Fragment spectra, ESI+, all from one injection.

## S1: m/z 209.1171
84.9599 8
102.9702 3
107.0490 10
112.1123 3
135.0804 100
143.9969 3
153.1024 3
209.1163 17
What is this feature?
Ion formula C12H17O3+; adduct and structure open. (p = 0.99). Observed at 2.9 min.
Peaks:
  107.0490: C7H7O+
  135.0804: C9H11O+
  209.1163: C12H17O3+ precursor

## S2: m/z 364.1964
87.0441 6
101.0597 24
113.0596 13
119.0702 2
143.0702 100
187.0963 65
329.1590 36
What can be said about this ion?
C16H30NO8+; most likely C16H26O8 as [M+NH4]+. No structure assigned. (p = 0.95). Observed at 3.0 min.
Structure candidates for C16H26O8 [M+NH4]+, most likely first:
  C=C(C)C(=O)OCC(O)COCCOCC(O)COC(=O)C(=C)C (0.18)
  C=C(C)C(=O)COC(O)COCCOCC(O)COC(=O)C(=C)C (0.05)
  CC=CC(=O)OCC(O)COCCOCC(O)COC(=O)C=CC (0.04)
  not listed (0.73)
Peaks:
  87.0441: C4H7O2+
  101.0597: C5H9O2+
  113.0596: C6H9O2+
  143.0702: C7H11O3+
  187.0963: C9H15O4+
  329.1590: C16H25O7+

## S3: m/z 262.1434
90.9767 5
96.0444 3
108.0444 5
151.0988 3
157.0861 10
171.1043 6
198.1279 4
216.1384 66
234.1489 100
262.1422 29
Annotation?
C15H20NO3+; most likely C15H19NO3 as [M+H]+. No structure assigned. (p = 0.86). Observed at 3.1 min.
Peaks:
  108.0444: C6H6NO+
  157.0861: C8H13O3+
  198.1279: C14H16N+
  216.1384: C14H18NO+
  234.1489: C14H20NO2+
  262.1422: C15H20NO3+ precursor

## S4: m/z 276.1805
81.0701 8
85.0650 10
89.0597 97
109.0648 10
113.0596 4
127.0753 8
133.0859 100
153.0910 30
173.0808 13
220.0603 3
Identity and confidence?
Ion formula C13H26NO5+; adduct and structure open. (p = 0.99). Observed at 3.2 min.
Peaks:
  81.0701: C6H9+
  85.0650: C5H9O+
  89.0597: C4H9O2+
  109.0648: C7H9O+
  113.0596: C6H9O2+
  127.0753: C7H11O2+
  133.0859: C6H13O3+
  173.0808: C8H13O4+

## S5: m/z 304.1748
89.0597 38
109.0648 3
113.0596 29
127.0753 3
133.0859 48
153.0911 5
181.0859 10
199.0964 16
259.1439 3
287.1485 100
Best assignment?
Ion formula C14H26NO6+; adduct and structure open. (p = 0.98). Observed at 3.2 min.
Peaks:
  89.0597: C4H9O2+
  113.0596: C6H9O2+
  133.0859: C6H13O3+
  153.0911: C9H13O2+
  199.0964: C10H15O4+
  287.1485: C14H23O6+

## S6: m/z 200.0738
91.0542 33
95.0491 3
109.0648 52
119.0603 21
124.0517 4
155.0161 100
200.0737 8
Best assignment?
Ion formula C9H14NO2S+; adduct and structure open. (p = 1.00). Observed at 3.2 min.
Peaks:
  91.0542: C7H7+
  109.0648: C7H9O+
  155.0161: C7H7O2S+
  200.0737: C9H14NO2S+ precursor

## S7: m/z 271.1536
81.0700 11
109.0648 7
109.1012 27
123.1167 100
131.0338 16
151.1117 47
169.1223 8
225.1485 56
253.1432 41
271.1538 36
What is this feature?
Ion formula C14H23O5+; adduct and structure open. (p = 0.99). Observed at 3.3 min.
Peaks:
  81.0700: C6H9+
  109.0648: C7H9O+
  109.1012: C8H13+
  123.1167: C9H15+
  131.0338: C5H7O4+
  151.1117: C10H15O+
  169.1223: C10H17O2+
  225.1485: C13H21O3+
  253.1432: C14H21O4+
  271.1538: C14H23O5+ precursor

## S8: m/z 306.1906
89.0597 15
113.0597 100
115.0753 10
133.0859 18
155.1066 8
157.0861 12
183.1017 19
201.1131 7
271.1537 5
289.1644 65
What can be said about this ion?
Ion formula probably C14H28NO6+. (p = 0.80). Observed at 3.3 min.
Peaks:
  89.0597: C4H9O2+
  113.0597: C6H9O2+
  115.0753: C6H11O2+
  133.0859: C6H13O3+
  155.1066: C9H15O2+
  157.0861: C8H13O3+
  201.1131: C10H17O4+
  271.1537: C14H23O5+
  289.1644: C14H25O6+

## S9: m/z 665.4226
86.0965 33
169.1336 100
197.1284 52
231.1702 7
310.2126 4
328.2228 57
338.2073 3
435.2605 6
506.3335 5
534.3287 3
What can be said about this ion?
C33H57N6O8+; most likely C33H56N6O8 as [M+H]+. No structure assigned. (p = 0.98). Observed at 3.3 min.
Peaks:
  86.0965: C5H12N+
  169.1336: C9H17N2O+
  197.1284: C10H17N2O2+
  231.1702: C11H23N2O3+
  328.2228: C16H30N3O4+
  435.2605: C22H35N4O5+
  506.3335: C26H44N5O5+

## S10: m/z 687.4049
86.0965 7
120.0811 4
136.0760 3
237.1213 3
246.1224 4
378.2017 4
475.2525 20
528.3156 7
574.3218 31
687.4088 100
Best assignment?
C33H56N6NaO8+; most likely C33H56N6O8 as [M+Na]+. No structure assigned. Likely class: Polypeptides. (p = 0.96). Observed at 3.3 min.
Peaks:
  86.0965: C5H12N+
  120.0811: C8H10N+
  136.0760: C8H10NO+
  237.1213: C10H18N2NaO3+
  687.4088: C33H56N6NaO8+ precursor

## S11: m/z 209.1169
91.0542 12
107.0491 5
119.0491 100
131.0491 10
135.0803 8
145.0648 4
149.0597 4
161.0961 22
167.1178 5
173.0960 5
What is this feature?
Ion formula C12H17O3+; adduct and structure open. (p = 1.00). Observed at 3.4 min.
Peaks:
  91.0542: C7H7+
  107.0491: C7H7O+
  119.0491: C8H7O+
  131.0491: C9H7O+
  135.0803: C9H11O+
  145.0648: C10H9O+
  149.0597: C9H9O2+
  161.0961: C11H13O+
  173.0960: C12H13O+

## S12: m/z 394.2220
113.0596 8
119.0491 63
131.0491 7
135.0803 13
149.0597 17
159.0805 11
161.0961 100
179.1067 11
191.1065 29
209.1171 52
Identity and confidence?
C21H32NO6+; most likely C21H28O6 as [M+NH4]+. No structure assigned. Likely class: Benzene and substituted derivatives. (p = 0.98). Observed at 3.5 min.
Structure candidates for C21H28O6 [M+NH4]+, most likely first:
  Bisphenol A bis(2,3-dihydroxypropyl) ether, CC(C)(c1ccc(OCC(O)CO)cc1)c1ccc(OCC(O)CO)cc1 (0.33)
  CC(C)(c1ccccc1OCC(O)CO)c1ccccc1OCC(O)CO (0.04)
  not listed (0.63)
Peaks:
  113.0596: C6H9O2+
  119.0491: C8H7O+
  131.0491: C9H7O+
  135.0803: C9H11O+
  149.0597: C9H9O2+
  159.0805: C11H11O+
  161.0961: C11H13O+
  179.1067: C11H15O2+
  191.1065: C12H15O2+
  209.1171: C12H17O3+

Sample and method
Sample origin: Homo sapiens
Mass spectrometer: Q Exactive
Study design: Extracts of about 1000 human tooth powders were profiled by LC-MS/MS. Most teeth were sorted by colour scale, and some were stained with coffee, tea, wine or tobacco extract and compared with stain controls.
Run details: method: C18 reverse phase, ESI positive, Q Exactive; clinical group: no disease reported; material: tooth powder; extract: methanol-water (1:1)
Dataset: phase2 1000 teeth
Repository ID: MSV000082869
